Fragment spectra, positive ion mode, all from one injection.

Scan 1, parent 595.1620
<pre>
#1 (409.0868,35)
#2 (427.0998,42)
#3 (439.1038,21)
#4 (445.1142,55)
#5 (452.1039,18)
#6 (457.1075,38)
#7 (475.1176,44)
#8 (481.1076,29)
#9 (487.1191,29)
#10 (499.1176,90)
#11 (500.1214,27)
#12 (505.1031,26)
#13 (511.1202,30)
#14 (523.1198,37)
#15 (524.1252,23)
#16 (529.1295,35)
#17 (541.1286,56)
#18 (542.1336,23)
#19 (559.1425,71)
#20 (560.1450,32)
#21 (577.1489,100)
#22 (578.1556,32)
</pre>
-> Composition C27H31O15+; not identified further. tR 1272 s.
Assigned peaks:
  m/z 427.0998 C22H19O9+
  m/z 439.1038 C16H23O14+
  m/z 445.1142 C15H25O15+
  m/z 452.1039 C24H20O9+•
  m/z 457.1075 C23H21O10+
  m/z 475.1176 C23H23O11+
  m/z 481.1076 C25H21O10+
  m/z 487.1191 C24H23O11+
  m/z 499.1176 C25H23O11+ (C2H8O4 lost)
  m/z 511.1202 C26H23O11+ (CH8O4 lost)
  m/z 523.1198 C27H23O11+ (H8O4 lost)
  m/z 524.1252 C27H24O11+•
  m/z 529.1295 C26H25O12+ (CH6O3 lost)
  m/z 541.1286 C27H25O12+ (3 H2O lost)
  m/z 559.1425 C27H27O13+ (2 H2O lost)
  m/z 577.1489 C27H29O14+ (H2O lost)
  m/z 578.1556 C27H30O14+•

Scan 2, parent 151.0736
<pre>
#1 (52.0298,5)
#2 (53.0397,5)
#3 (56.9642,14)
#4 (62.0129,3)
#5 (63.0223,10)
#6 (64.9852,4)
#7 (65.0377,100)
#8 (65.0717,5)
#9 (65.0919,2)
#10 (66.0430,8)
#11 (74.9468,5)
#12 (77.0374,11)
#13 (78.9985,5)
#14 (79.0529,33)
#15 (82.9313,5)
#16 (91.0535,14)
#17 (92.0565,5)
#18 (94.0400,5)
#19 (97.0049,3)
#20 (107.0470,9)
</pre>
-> Composition C9H11O2+; not identified further. tR 580 s.
Assigned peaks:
  m/z 63.0223 C5H3+ (C4H8O2 lost)
  m/z 65.0377 C5H5+ (C4H6O2 lost)
  m/z 77.0374 C6H5+ (C3H6O2 lost)
  m/z 79.0529 C6H7+ (C3H4O2 lost)
  m/z 91.0535 C7H7+ (C2H4O2 lost)

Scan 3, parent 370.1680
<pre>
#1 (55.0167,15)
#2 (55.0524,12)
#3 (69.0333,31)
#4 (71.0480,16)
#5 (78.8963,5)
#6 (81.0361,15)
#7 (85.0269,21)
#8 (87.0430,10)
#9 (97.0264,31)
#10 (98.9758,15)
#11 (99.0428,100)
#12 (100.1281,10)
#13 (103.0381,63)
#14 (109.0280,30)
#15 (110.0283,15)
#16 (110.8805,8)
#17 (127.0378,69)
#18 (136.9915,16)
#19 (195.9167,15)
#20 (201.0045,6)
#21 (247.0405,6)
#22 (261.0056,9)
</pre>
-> Ion C14H28NO10+, likely [M+NH4]+ of C14H24O10; structure open. tR 306 s.
Assigned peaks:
  m/z 55.0167 C3H3O+
  m/z 69.0333 C4H5O+
  m/z 71.0480 C4H7O+
  m/z 85.0269 C4H5O2+
  m/z 87.0430 C4H7O2+
  m/z 99.0428 C5H7O2+
  m/z 103.0381 C4H7O3+
  m/z 109.0280 C6H5O2+
  m/z 127.0378 C6H7O3+

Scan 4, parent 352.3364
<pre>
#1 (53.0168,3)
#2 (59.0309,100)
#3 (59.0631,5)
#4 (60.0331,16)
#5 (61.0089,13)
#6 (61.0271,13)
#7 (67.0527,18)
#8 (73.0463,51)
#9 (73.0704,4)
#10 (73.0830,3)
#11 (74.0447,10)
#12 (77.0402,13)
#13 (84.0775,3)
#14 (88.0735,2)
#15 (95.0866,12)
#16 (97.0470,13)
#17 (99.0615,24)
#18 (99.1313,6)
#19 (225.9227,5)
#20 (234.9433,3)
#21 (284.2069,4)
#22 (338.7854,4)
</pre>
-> Not annotated. tR 909 s.

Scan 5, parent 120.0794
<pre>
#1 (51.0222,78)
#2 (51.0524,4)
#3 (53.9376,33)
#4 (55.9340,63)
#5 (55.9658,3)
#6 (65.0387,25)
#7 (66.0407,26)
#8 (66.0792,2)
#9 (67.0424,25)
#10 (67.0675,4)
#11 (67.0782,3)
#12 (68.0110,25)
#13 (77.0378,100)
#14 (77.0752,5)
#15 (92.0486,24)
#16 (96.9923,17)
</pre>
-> Composition C8H10N+; not identified further. tR 206 s.
Assigned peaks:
  m/z 51.0222 C4H3+ (C4H7N lost)
  m/z 65.0387 C5H5+ (C3H5N lost)
  m/z 77.0378 C6H5+ (C2H5N lost)
  m/z 92.0486 C6H6N+ (C2H4 lost)

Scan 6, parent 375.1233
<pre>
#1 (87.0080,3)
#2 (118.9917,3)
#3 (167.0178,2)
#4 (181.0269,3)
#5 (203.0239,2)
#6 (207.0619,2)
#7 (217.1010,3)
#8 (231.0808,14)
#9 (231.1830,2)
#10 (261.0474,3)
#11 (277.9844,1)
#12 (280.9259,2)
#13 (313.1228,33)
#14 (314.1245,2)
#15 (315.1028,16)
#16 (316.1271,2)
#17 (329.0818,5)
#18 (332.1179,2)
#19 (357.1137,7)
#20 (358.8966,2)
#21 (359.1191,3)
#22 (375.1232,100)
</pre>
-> Ion C14H24NaO10+, likely [M+Na]+ of C14H24O10; structure open. tR 296 s.
Assigned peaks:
  m/z 87.0080 C3H3O3+
  m/z 167.0178 C4H7O7+
  m/z 207.0619 C9H12NaO4+
  m/z 231.0808 C8H16NaO6+
  m/z 313.1228 C13H22NaO7+ (CH2O3 lost)
  m/z 315.1028 C12H20NaO8+ (C2H4O2 lost)
  m/z 329.0818 C12H18NaO9+ (C2H6O lost)
  m/z 357.1137 C14H22NaO9+ (H2O lost)
  m/z 375.1232 C14H24NaO10+ precursor
Candidates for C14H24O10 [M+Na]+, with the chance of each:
  11% CCOC1OC(COC(=O)CC(C)(O)CC(=O)O)C(O)C(O)C1O
  3% CCOC1OC(CO)C(OC(=O)CC(C)(O)CC(=O)O)C(O)C1O
  86% other

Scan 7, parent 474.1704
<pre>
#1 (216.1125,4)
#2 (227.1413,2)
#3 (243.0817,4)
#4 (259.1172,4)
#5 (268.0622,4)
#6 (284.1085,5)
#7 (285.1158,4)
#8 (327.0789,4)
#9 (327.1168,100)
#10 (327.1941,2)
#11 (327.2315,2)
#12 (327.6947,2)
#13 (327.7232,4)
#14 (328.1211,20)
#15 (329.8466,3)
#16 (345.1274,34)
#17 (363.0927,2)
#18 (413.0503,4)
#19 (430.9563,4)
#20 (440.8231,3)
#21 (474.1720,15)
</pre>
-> Ion C20H24N7O7+, likely [M+H]+ of C20H23N7O7; structure open. tR 426 s.
Assigned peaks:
  m/z 243.0817 C7H11N6O4+
  m/z 284.1085 C9H14N7O4+
  m/z 285.1158 C11H17N4O5+
  m/z 345.1274 C15H17N6O4+
  m/z 474.1720 C20H24N7O7+ precursor
Candidates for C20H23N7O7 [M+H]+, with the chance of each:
  44% Folinic acid, Nc1nc(=O)c2c([nH]1)NCC(CNc1ccc(C(=O)NC(CCC(=O)O)C(=O)O)cc1)N2C=O
  13% CN1C(=O)c2nc(N)nc(=O)n2CC1CNc1ccc(C(=O)NC(CCC(=O)O)C(=O)O)cc1
  12% Nc1nc(O)c2c(n1)NC(CNc1ccc(C(=O)NC(CCC(=O)O)C(=O)O)cc1)CN2C=O
  7% 10-Formyltetrahydrofolate, Nc1nc2c(c(=O)[nH]1)NC(CN(C=O)c1ccc(C(=O)NC(CCC(=O)O)C(=O)O)cc1)CN2
  24% other

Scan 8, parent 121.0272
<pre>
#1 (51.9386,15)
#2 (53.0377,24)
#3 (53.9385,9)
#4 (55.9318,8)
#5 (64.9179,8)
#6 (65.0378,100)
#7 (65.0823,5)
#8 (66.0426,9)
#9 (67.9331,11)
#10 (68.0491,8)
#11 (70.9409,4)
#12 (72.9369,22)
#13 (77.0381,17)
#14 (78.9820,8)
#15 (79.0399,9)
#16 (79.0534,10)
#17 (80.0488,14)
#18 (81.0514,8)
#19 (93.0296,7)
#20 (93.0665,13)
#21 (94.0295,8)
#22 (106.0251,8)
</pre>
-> Composition C7H5O2+; not identified further. tR 484 s.
Assigned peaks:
  m/z 65.0378 C5H5+ (C2O2 lost)
  m/z 77.0381 C6H5+ (CO2 lost)

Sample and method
Species: Brachypodium distachyon
Mass spectrometer: 6520 Quadrupole Time-of-Flight LC/MS
Study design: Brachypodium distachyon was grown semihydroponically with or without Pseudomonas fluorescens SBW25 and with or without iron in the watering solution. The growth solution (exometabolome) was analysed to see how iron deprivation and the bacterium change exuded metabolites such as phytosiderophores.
Strain: Bd21 and SBW25
Material: plant growth solution
Data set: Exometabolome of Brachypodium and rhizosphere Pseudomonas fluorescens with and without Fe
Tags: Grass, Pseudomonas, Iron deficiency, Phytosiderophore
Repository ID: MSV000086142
